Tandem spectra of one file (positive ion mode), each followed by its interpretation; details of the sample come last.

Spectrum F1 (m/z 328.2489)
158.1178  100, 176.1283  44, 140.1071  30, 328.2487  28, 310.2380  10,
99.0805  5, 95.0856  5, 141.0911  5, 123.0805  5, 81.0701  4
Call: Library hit: CC(C)CC1NC(=O)CCCCCCCC(C)OC(=O)CC1O; C18H33NO4; [M+H]+. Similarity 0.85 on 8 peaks. tR 8.8 min.
Annotated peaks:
328.2487: precursor
310.2380: C18H32NO3+ loss of H2O
176.1283: C8H18NO3+
158.1178: C8H16NO2+
140.1071: C8H14NO+
123.0805: C8H11O+

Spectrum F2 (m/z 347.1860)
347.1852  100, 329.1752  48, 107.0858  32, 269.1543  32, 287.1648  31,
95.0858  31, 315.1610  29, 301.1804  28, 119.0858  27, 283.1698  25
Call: The ion is C20H27O5+. tR 8.8 min.
Annotated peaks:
347.1852: precursor
329.1752: C20H25O4+ loss of H2O
301.1804: C19H25O3+ loss of CH2O2
287.1648: C18H23O3+ loss of C2H4O2
283.1698: C19H23O2+ loss of CH2O2 + H2O
269.1543: C18H21O2+ loss of C2H6O3
119.0858: C9H11+
107.0858: C8H11+
95.0858: C7H11+

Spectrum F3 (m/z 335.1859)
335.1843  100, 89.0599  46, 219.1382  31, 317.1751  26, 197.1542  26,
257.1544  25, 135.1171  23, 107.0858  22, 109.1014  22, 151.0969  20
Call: The ion is C19H27O5+. tR 8.9 min.
Annotated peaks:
335.1843: precursor
317.1751: C19H25O4+ loss of H2O
257.1544: C17H21O2+ loss of C2H6O3
219.1382: C14H19O2+
197.1542: C12H21O2+
151.0969: C6H15O4+
135.1171: C10H15+
109.1014: C8H13+
107.0858: C8H11+

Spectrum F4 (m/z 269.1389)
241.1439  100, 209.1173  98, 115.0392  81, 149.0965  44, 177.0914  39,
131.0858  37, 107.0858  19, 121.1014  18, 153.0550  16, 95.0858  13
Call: The ion is C14H21O5+. tR 8.8 min.
Annotated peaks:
241.1439: C13H21O4+ loss of CO
209.1173: C12H17O3+ loss of C2H4O2
177.0914: C11H13O2+ loss of C3H8O3
153.0550: C8H9O3+
149.0965: C10H13O+
131.0858: C10H11+
121.1014: C9H13+
115.0392: C5H7O3+
107.0858: C8H11+
95.0858: C7H11+

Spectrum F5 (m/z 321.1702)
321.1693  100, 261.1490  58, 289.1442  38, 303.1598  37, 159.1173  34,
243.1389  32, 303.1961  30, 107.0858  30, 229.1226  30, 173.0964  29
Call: Ion C18H25O5+, likely [M+H]+ of C18H24O5; structure open. tR 8.8 min.
Annotated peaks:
321.1693: precursor
303.1598: C18H23O4+ loss of H2O
289.1442: C17H21O4+ loss of CH4O
261.1490: C16H21O3+ loss of C2H4O2
243.1389: C16H19O2+ loss of C2H6O3
229.1226: C15H17O2+ loss of C3H8O3
173.0964: C12H13O+
159.1173: C12H15+
107.0858: C8H11+

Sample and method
Source given for the study: environmental samples
Acquired on: Q Exactive
Sample: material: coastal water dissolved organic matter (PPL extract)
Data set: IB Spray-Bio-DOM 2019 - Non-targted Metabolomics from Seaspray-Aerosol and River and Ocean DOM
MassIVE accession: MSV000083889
